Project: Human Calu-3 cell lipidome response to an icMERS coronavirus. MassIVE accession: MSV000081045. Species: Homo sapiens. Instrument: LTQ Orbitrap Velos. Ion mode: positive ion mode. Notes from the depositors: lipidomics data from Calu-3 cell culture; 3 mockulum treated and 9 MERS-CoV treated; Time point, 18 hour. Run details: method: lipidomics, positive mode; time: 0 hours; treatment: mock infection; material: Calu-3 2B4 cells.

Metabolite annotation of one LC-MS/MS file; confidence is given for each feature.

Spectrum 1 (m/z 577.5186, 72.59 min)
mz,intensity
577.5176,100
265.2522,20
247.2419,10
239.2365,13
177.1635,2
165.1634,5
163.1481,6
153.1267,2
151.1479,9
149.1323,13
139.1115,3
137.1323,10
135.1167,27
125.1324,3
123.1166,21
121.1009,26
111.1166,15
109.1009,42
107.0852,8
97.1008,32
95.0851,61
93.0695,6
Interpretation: The ion is C37H69O4+.
Peak formulas, by exact mass: 577.5176 = precursor; 265.2522 = C18H33O+; 247.2419 = C18H31+; 239.2365 = C16H31O+; 177.1635 = C13H21+; 165.1634 = C12H21+; 163.1481 = C12H19+; 153.1267 = C10H17O+; 151.1479 = C11H19+; 149.1323 = C11H17+; 139.1115 = C9H15O+; 137.1323 = C10H17+; 135.1167 = C10H15+; 125.1324 = C9H17+; 123.1166 = C9H15+; 121.1009 = C9H13+; 111.1166 = C8H15+; 109.1009 = C8H13+; 107.0852 = C8H11+; 97.1008 = C7H13+; 95.0851 = C7H11+; 93.0695 = C7H9+

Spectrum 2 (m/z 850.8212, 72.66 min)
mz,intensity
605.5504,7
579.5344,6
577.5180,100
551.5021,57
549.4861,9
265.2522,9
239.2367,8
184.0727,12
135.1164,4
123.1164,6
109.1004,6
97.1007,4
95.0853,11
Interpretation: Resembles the [M+NH4]+ spectrum of TG O-50:2 (m/z 834.7909); the precursor differs by +CH4. Formula C54H104O5, [M+NH4]+. Treat the relationship as a lead only.
Peak formulas, by exact mass: 579.5344 = C37H71O4+; 551.5021 = C35H67O4+; 265.2522 = C18H33O+; 239.2367 = C16H31O+; 135.1164 = C10H15+; 123.1164 = C9H15+; 109.1004 = C8H13+; 97.1007 = C7H13+; 95.0853 = C7H11+

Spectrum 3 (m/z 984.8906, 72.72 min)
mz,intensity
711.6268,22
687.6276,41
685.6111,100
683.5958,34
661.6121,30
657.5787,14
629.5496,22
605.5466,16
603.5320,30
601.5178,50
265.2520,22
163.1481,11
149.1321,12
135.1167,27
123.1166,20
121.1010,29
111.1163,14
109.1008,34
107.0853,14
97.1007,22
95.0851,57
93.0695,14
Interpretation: Lipid: TG 60:4 (C63H114O6, [M+NH4]+). Only the total of carbons and double bonds is known.
Peak formulas, by exact mass: 711.6268 = C47H83O4+; 687.6276 = C45H83O4+; 685.6111 = C45H81O4+; 683.5958 = C45H79O4+; 661.6121 = C43H81O4+; 657.5787 = C43H77O4+; 629.5496 = C41H73O4+; 605.5466 = C39H73O4+; 603.5320 = C39H71O4+; 601.5178 = C39H69O4+; 265.2520 = C18H33O+; 163.1481 = C12H19+; 149.1321 = C11H17+; 135.1167 = C10H15+; 123.1166 = C9H15+; 121.1010 = C9H13+; 111.1163 = C8H15+; 109.1008 = C8H13+; 107.0853 = C8H11+; 97.1007 = C7H13+; 95.0851 = C7H11+; 93.0695 = C7H9+
